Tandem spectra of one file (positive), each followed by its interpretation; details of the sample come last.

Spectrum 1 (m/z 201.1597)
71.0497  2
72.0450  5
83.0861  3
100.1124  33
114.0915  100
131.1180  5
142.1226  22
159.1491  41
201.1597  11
Composition C10H21N2O2+; not identified further. Class: Carboxylic acids and derivatives. RT 2.4 min.
Assigned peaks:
- 201.1597 C10H21N2O2+ precursor
- 159.1491 C8H19N2O+ loss of C2H2O
- 142.1226 C8H16NO+ loss of C2H5NO
- 131.1180 C6H15N2O+ loss of C4H6O
- 114.0915 C6H12NO+ loss of C4H9NO
- 100.1124 C6H14N+
- 72.0450 C3H6NO+

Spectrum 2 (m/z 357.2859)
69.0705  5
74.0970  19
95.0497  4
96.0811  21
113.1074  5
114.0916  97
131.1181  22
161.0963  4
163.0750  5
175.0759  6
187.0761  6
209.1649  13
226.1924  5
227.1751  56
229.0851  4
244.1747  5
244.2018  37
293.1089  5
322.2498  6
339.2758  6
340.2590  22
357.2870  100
Ion C18H37N4O3+, likely [M+H]+ of C18H36N4O3; structure open. RT 1.8 min.
Chance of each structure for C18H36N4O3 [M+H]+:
- 0.21 NCCCCCC(=O)NCCCCCC(=O)NCCCCCC(N)=O (in silico)
- 0.79 other
Assigned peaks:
- 357.2870 C18H37N4O3+ precursor
- 339.2758 C18H35N4O2+ loss of H2O
- 322.2498 C18H32N3O2+ loss of H2O + NH3
- 244.2018 C12H26N3O2+
- 227.1751 C12H23N2O2+
- 226.1924 C12H24N3O+
- 209.1649 C12H21N2O+
- 187.0761 C12H11O2+
- 175.0759 C11H11O2+
- 163.0750 C10H11O2+
- 161.0963 C11H13O+
- 131.1181 C6H15N2O+
- 114.0916 C6H12NO+
- 113.1074 C6H13N2+
- 96.0811 C6H10N+
- 95.0497 C6H7O+
- 74.0970 C4H12N+
- 69.0705 C5H9+

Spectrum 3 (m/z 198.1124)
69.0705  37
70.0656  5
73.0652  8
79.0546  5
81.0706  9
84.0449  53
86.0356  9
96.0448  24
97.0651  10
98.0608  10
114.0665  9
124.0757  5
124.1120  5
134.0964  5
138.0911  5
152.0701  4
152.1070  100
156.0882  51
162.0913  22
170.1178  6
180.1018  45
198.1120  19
Composition C10H16NO3+; not identified further. RT 2.2 min.
Assigned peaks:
- 198.1120 C10H16NO3+ precursor
- 180.1018 C10H14NO2+ loss of H2O
- 170.1178 C9H16NO2+ loss of CO
- 162.0913 C10H12NO+ loss of 2 H2O
- 152.1070 C9H14NO+ loss of CH2O2
- 138.0911 C8H12NO+ loss of C2H4O2
- 134.0964 C9H12N+ loss of CH2O2 + H2O
- 124.1120 C8H14N+ loss of C2H2O3
- 124.0757 C7H10NO+ loss of C3H6O2
- 98.0608 C5H8NO+
- 97.0651 C6H9O+
- 96.0448 C5H6NO+
- 84.0449 C4H6NO+
- 81.0706 C6H9+
- 79.0546 C6H7+
- 73.0652 C4H9O+
- 70.0656 C4H8N+
- 69.0705 C5H9+

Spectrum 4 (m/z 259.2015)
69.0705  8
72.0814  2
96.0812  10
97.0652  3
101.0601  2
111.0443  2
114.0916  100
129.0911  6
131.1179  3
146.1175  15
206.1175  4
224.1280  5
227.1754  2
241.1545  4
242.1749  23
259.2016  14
Ion C13H27N2O3+, likely [M+H]+ of C13H26N2O3; structure open. RT 2.2 min.
Chance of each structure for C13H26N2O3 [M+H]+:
- 0.14 methyl 6-(6-aminohexanoylamino)hexanoate, COC(=O)CCCCCNC(=O)CCCCCN (in silico)
- 0.86 other
Assigned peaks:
- 259.2016 C13H27N2O3+ precursor
- 242.1749 C13H24NO3+ loss of NH3
- 146.1175 C7H16NO2+
- 129.0911 C7H13O2+
- 114.0916 C6H12NO+
- 96.0812 C6H10N+
- 69.0705 C5H9+

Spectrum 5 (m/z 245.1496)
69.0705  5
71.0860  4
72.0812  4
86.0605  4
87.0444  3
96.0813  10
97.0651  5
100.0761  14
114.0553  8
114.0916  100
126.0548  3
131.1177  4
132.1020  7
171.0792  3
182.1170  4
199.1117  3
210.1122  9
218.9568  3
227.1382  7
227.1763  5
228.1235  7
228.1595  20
Ion C11H21N2O4+, likely [M+H]+ of C11H20N2O4; structure open. RT 1.8 min.
Assigned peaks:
- 228.1235 C11H18NO4+ loss of NH3
- 210.1122 C11H16NO3+ loss of H2O + NH3
- 182.1170 C10H16NO2+ loss of CH5NO2
- 132.1020 C6H14NO2+
- 114.0916 C6H12NO+
- 114.0553 C5H8NO2+
- 100.0761 C5H10NO+
- 97.0651 C6H9O+
- 96.0813 C6H10N+
- 86.0605 C4H8NO+
- 72.0812 C4H10N+
- 69.0705 C5H9+

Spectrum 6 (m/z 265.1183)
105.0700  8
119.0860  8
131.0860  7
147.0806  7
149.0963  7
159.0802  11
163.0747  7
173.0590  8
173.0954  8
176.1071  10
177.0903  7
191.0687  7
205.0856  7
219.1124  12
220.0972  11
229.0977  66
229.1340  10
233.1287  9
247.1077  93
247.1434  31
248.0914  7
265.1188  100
Composition C13H17N2O4+; not identified further. RT 1.9 min.
Assigned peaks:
- 265.1188 C13H17N2O4+ precursor
- 248.0914 C13H14NO4+ loss of NH3
- 247.1077 C13H15N2O3+ loss of H2O
- 229.0977 C13H13N2O2+ loss of 2 H2O
- 220.0972 C12H14NO3+ loss of CH3NO
- 219.1124 C12H15N2O2+ loss of CH2O2
- 205.0856 C12H13O3+ loss of CH4N2O
- 176.1071 C11H14NO+ loss of C2H3NO3
- 163.0747 C10H11O2+
- 159.0802 C11H11O+
- 149.0963 C10H13O+
- 147.0806 C10H11O+
- 131.0860 C10H11+
- 119.0860 C9H11+
- 105.0700 C8H9+

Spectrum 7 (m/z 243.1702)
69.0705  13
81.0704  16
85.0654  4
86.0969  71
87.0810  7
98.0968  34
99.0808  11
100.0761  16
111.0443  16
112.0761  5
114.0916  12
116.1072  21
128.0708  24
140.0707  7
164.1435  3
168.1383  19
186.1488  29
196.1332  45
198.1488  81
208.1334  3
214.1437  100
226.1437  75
Composition C12H23N2O3+; not identified further. RT 2.3 min.
Assigned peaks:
- 226.1437 C12H20NO3+ loss of NH3
- 214.1437 C11H20NO3+ loss of CH3N
- 198.1488 C11H20NO2+ loss of CH3NO
- 196.1332 C11H18NO2+ loss of CH5NO
- 186.1488 C10H20NO2+ loss of C2H3NO
- 168.1383 C10H18NO+ loss of C2H5NO2
- 140.0707 C7H10NO2+
- 128.0708 C6H10NO2+
- 116.1072 C6H14NO+
- 114.0916 C6H12NO+
- 112.0761 C6H10NO+
- 111.0443 C6H7O2+
- 100.0761 C5H10NO+
- 99.0808 C6H11O+
- 98.0968 C6H12N+
- 87.0810 C5H11O+
- 86.0969 C5H12N+
- 85.0654 C5H9O+
- 81.0704 C6H9+
- 69.0705 C5H9+

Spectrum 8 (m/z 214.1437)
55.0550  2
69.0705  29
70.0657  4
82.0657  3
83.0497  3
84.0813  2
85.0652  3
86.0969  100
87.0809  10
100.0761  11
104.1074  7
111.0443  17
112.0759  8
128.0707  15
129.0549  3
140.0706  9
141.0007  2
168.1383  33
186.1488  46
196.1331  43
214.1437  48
Composition C11H20NO3+; not identified further. RT 2.3 min.
Assigned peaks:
- 214.1437 C11H20NO3+ precursor
- 196.1331 C11H18NO2+ loss of H2O
- 186.1488 C10H20NO2+ loss of CO
- 168.1383 C10H18NO+ loss of CH2O2
- 140.0706 C7H10NO2+ loss of C4H10O
- 128.0707 C6H10NO2+ loss of C5H10O
- 112.0759 C6H10NO+
- 111.0443 C6H7O2+
- 104.1074 C5H14NO+
- 100.0761 C5H10NO+
- 87.0809 C5H11O+
- 86.0969 C5H12N+
- 69.0705 C5H9+

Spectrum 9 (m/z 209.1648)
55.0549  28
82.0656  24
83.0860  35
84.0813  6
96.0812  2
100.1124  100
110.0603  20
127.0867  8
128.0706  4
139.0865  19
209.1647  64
Composition C12H21N2O+; not identified further. RT 2.2 min.
Assigned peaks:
- 209.1647 C12H21N2O+ precursor
- 139.0865 C7H11N2O+ loss of C5H10
- 127.0867 C6H11N2O+ loss of C6H10
- 110.0603 C6H8NO+ loss of C6H13N
- 100.1124 C6H14N+
- 84.0813 C5H10N+
- 83.0860 C6H11+
- 82.0656 C5H8N+
- 55.0549 C4H7+

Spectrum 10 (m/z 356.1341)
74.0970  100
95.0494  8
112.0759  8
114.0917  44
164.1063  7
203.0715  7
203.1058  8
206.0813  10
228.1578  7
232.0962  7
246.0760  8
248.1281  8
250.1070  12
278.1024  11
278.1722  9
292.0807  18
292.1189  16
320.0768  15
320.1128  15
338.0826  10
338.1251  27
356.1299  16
Ion C16H22NO8+, likely [M+H]+ of C16H21NO8; structure open. RT 2.1 min.
Assigned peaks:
- 338.1251 C16H20NO7+ loss of H2O
- 320.1128 C16H18NO6+ loss of 2 H2O
- 292.1189 C15H18NO5+ loss of CH2O2 + H2O
- 278.1024 C14H16NO5+ loss of C2H6O3
- 250.1070 C13H16NO4+
- 248.1281 C14H18NO3+
- 246.0760 C13H12NO4+
- 206.0813 C11H12NO3+
- 203.0715 C12H11O3+
- 114.0917 C6H12NO+
- 112.0759 C6H10NO+
- 95.0494 C6H7O+
- 74.0970 C4H12N+

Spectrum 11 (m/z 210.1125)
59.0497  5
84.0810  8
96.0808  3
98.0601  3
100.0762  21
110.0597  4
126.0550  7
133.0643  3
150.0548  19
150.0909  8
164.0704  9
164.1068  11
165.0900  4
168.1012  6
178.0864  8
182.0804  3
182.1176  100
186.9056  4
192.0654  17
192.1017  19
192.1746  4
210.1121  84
Composition C11H16NO3+; not identified further. RT 2.1 min.
Assigned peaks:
- 210.1121 C11H16NO3+ precursor
- 192.1017 C11H14NO2+ loss of H2O
- 182.1176 C10H16NO2+ loss of CO
- 178.0864 C10H12NO2+ loss of CH4O
- 164.1068 C10H14NO+ loss of CH2O2
- 164.0704 C9H10NO2+ loss of C2H6O
- 150.0909 C9H12NO+ loss of C2H4O2
- 150.0548 C8H8NO2+ loss of C3H8O
- 126.0550 C6H8NO2+ loss of C5H8O
- 100.0762 C5H10NO+
- 84.0810 C5H10N+
- 59.0497 C3H7O+

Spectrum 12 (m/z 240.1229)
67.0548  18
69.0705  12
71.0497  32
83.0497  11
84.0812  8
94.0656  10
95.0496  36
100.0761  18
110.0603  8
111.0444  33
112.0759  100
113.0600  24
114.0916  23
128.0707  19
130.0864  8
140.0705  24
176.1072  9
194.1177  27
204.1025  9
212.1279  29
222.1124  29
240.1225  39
Composition C12H18NO4+; not identified further. RT 2.3 min.
Assigned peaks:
- 240.1225 C12H18NO4+ precursor
- 222.1124 C12H16NO3+ loss of H2O
- 212.1279 C11H18NO3+ loss of CO
- 204.1025 C12H14NO2+ loss of 2 H2O
- 194.1177 C11H16NO2+ loss of CH2O2
- 176.1072 C11H14NO+ loss of CH2O2 + H2O
- 140.0705 C7H10NO2+
- 130.0864 C6H12NO2+
- 128.0707 C6H10NO2+
- 114.0916 C6H12NO+
- 113.0600 C6H9O2+
- 112.0759 C6H10NO+
- 111.0444 C6H7O2+
- 110.0603 C6H8NO+
- 100.0761 C5H10NO+
- 95.0496 C6H7O+
- 94.0656 C6H8N+
- 84.0812 C5H10N+
- 83.0497 C5H7O+
- 71.0497 C4H7O+
- 69.0705 C5H9+
- 67.0548 C5H7+

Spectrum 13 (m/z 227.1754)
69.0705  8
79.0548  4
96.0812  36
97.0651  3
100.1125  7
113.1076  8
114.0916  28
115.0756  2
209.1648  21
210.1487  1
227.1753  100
Composition C12H23N2O2+; not identified further. RT 1.9 min.
Assigned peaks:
- 227.1753 C12H23N2O2+ precursor
- 209.1648 C12H21N2O+ loss of H2O
- 115.0756 C6H11O2+
- 114.0916 C6H12NO+
- 113.1076 C6H13N2+
- 100.1125 C6H14N+
- 97.0651 C6H9O+
- 96.0812 C6H10N+
- 79.0548 C6H7+
- 69.0705 C5H9+

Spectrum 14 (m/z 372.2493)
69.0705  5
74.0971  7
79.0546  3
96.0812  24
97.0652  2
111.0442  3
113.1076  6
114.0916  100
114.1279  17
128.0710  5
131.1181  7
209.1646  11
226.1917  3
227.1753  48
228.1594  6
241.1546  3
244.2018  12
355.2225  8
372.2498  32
Ion C18H34N3O5+, likely [M+H]+ of C18H33N3O5; structure open. RT 2.4 min.
Assigned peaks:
- 372.2498 C18H34N3O5+ precursor
- 355.2225 C18H31N2O5+ loss of NH3
- 244.2018 C12H26N3O2+
- 228.1594 C12H22NO3+
- 227.1753 C12H23N2O2+
- 209.1646 C12H21N2O+
- 131.1181 C6H15N2O+
- 128.0710 C6H10NO2+
- 114.1279 C7H16N+
- 114.0916 C6H12NO+
- 113.1076 C6H13N2+
- 96.0812 C6H10N+
- 74.0971 C4H12N+
- 69.0705 C5H9+

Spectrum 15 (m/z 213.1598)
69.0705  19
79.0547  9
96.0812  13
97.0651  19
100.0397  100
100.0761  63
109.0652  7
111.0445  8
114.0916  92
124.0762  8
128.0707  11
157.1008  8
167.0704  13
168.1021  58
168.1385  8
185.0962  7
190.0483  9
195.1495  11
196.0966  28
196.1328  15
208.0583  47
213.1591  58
Composition C11H21N2O2+; not identified further. RT 2.0 min.
Assigned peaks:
- 213.1591 C11H21N2O2+ precursor
- 196.1328 C11H18NO2+ loss of NH3
- 195.1495 C11H19N2O+ loss of H2O
- 168.1385 C10H18NO+ loss of CH3NO
- 168.1021 C9H14NO2+ loss of C2H7N
- 128.0707 C6H10NO2+ loss of C5H11N
- 124.0762 C7H10NO+ loss of C4H11NO
- 114.0916 C6H12NO+ loss of C5H9NO
- 111.0445 C6H7O2+
- 109.0652 C7H9O+
- 100.0761 C5H10NO+
- 100.0397 C4H6NO2+
- 97.0651 C6H9O+
- 96.0812 C6H10N+
- 79.0547 C6H7+
- 69.0705 C5H9+

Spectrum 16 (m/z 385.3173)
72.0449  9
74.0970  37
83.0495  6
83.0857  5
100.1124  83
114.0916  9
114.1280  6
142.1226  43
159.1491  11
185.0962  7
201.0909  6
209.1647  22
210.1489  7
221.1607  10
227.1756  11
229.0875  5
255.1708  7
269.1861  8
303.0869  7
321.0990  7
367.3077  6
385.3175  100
Ion C20H41N4O3+, likely [M+H]+ of C20H40N4O3; structure open. RT 2.4 min.
Assigned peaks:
- 385.3175 C20H41N4O3+ precursor
- 367.3077 C20H39N4O2+ loss of H2O
- 269.1861 C14H25N2O3+
- 255.1708 C13H23N2O3+
- 227.1756 C12H23N2O2+
- 221.1607 C8H21N4O3+
- 210.1489 C12H20NO2+
- 209.1647 C12H21N2O+
- 201.0909 C13H13O2+
- 185.0962 C13H13O+
- 159.1491 C8H19N2O+
- 142.1226 C8H16NO+
- 114.1280 C7H16N+
- 114.0916 C6H12NO+
- 100.1124 C6H14N+
- 83.0857 C6H11+
- 83.0495 C5H7O+
- 74.0970 C4H12N+
- 72.0449 C3H6NO+

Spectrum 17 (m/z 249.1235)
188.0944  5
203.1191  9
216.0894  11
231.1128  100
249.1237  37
Composition C13H17N2O3+; not identified further. RT 1.9 min.
Assigned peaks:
- 249.1237 C13H17N2O3+ precursor
- 231.1128 C13H15N2O2+ loss of H2O
- 216.0894 C12H12N2O2+•
- 203.1191 C12H15N2O+ loss of CH2O2

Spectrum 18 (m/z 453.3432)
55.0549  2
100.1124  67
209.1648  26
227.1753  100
Composition C24H45N4O4+; not identified further. RT 2.2 min.
Assigned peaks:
- 227.1753 C12H23N2O2+
- 209.1648 C12H21N2O+
- 100.1124 C6H14N+

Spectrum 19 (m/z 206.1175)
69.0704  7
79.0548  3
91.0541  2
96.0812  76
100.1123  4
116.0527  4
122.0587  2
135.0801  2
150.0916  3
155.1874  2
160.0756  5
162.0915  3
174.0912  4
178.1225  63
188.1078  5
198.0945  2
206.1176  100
Composition C12H16NO2+; not identified further. RT 2.2 min.
Assigned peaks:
- 206.1176 C12H16NO2+ precursor
- 188.1078 C12H14NO+ loss of H2O
- 178.1225 C11H16NO+ loss of CO
- 174.0912 C11H12NO+ loss of CH4O
- 162.0915 C10H12NO+ loss of C2H4O
- 160.0756 C10H10NO+ loss of C2H6O
- 150.0916 C9H12NO+ loss of C3H4O
- 96.0812 C6H10N+
- 69.0704 C5H9+

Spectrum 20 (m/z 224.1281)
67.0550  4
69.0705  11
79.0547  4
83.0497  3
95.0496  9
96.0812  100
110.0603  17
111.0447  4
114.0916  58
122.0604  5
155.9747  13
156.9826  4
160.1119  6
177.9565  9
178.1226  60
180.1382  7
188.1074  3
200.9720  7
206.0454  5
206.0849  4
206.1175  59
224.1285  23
Composition C12H18NO3+; not identified further. RT 2.2 min.
Assigned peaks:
- 224.1285 C12H18NO3+ precursor
- 206.1175 C12H16NO2+ loss of H2O
- 180.1382 C11H18NO+ loss of CO2
- 178.1226 C11H16NO+ loss of CH2O2
- 160.1119 C11H14N+ loss of CH2O2 + H2O
- 122.0604 C7H8NO+
- 114.0916 C6H12NO+
- 110.0603 C6H8NO+
- 96.0812 C6H10N+
- 95.0496 C6H7O+
- 69.0705 C5H9+

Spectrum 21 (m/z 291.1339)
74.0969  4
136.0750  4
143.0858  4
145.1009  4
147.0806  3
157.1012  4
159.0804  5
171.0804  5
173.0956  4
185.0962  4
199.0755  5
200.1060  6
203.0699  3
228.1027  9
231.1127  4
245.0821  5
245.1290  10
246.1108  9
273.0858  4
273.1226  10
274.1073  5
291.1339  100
Composition C15H19N2O4+; not identified further. RT 2.0 min.
Assigned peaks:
- 291.1339 C15H19N2O4+ precursor
- 274.1073 C15H16NO4+ loss of NH3
- 245.1290 C14H17N2O2+ loss of CH2O2
- 245.0821 C14H13O4+ loss of CH6N2
- 231.1127 C13H15N2O2+ loss of C2H4O2
- 228.1027 C14H14NO2+ loss of CH5NO2
- 203.0699 C12H11O3+ loss of C3H8N2O
- 199.0755 C13H11O2+ loss of C2H8N2O2
- 185.0962 C13H13O+
- 173.0956 C12H13O+
- 171.0804 C12H11O+
- 159.0804 C11H11O+
- 157.1012 C12H13+
- 147.0806 C10H11O+
- 145.1009 C11H13+
- 143.0858 C11H11+
- 74.0969 C4H12N+

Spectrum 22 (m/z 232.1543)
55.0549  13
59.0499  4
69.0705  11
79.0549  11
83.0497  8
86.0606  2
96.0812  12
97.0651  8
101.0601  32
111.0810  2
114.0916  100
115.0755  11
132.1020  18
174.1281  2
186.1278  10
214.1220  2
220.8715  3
Composition C11H22NO4+; not identified further. RT 2.0 min.
Assigned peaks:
- 132.1020 C6H14NO2+
- 115.0755 C6H11O2+
- 114.0916 C6H12NO+
- 101.0601 C5H9O2+
- 97.0651 C6H9O+
- 96.0812 C6H10N+
- 83.0497 C5H7O+
- 79.0549 C6H7+
- 69.0705 C5H9+
- 55.0549 C4H7+

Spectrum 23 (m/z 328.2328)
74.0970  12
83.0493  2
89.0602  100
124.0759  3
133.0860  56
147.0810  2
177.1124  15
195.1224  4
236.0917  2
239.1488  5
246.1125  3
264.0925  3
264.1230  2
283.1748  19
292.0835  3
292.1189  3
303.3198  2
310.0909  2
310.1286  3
Ion C14H34NO7+, likely [M+NH4]+ of C14H30O7; structure open. RT 2.2 min.
Chance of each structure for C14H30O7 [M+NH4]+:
- 0.48 CCOCCOCCOCCOCCOCCOCCO
- 0.03 CCC(O)COCCOCCOCCOCCOCCO
- 0.49 other
Assigned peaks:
- 283.1748 C12H27O7+ loss of C2H7N
- 239.1488 C10H23O6+ loss of C4H11NO
- 177.1124 C8H17O4+
- 133.0860 C6H13O3+
- 89.0602 C4H9O2+

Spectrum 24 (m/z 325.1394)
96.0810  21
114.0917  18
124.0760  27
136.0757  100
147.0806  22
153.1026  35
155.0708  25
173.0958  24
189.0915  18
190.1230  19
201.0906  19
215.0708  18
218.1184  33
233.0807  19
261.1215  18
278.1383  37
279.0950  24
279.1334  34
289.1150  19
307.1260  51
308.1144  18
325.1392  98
Composition C15H21N2O6+; not identified further. RT 2.0 min.
Assigned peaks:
- 325.1392 C15H21N2O6+ precursor
- 308.1144 C15H18NO6+ loss of NH3
- 233.0807 C13H13O4+ loss of C2H8N2O2
- 218.1184 C13H16NO2+
- 215.0708 C13H11O3+
- 201.0906 C13H13O2+
- 190.1230 C12H16NO+
- 189.0915 C12H13O2+
- 173.0958 C12H13O+
- 155.0708 C8H11O3+
- 153.1026 C8H13N2O+
- 147.0806 C10H11O+
- 136.0757 C8H10NO+
- 124.0760 C7H10NO+
- 114.0917 C6H12NO+
- 96.0810 C6H10N+

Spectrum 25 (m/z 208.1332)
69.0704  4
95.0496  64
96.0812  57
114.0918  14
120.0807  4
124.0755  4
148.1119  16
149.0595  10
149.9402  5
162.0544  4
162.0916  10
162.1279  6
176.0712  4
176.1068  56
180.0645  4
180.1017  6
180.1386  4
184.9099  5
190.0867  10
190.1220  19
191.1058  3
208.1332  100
Composition C12H18NO2+; not identified further. RT 2.1 min.
Assigned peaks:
- 208.1332 C12H18NO2+ precursor
- 180.1386 C11H18NO+ loss of CO
- 180.1017 C10H14NO2+ loss of C2H4
- 176.1068 C11H14NO+ loss of CH4O
- 162.1279 C11H16N+ loss of CH2O2
- 162.0916 C10H12NO+ loss of C2H6O
- 149.0595 C9H9O2+ loss of C3H9N
- 148.1119 C10H14N+ loss of C2H4O2
- 124.0755 C7H10NO+ loss of C5H8O
- 120.0807 C8H10N+ loss of C4H8O2
- 114.0918 C6H12NO+ loss of C6H6O
- 96.0812 C6H10N+
- 95.0496 C6H7O+
- 69.0704 C5H9+

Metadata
Source given for the study: environmental samples
Instrument: Q Exactive
Method: LC-MS/MS positive mode, Q Exactive
Material: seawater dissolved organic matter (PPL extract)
Setting: shipboard incubation experiment
Dataset: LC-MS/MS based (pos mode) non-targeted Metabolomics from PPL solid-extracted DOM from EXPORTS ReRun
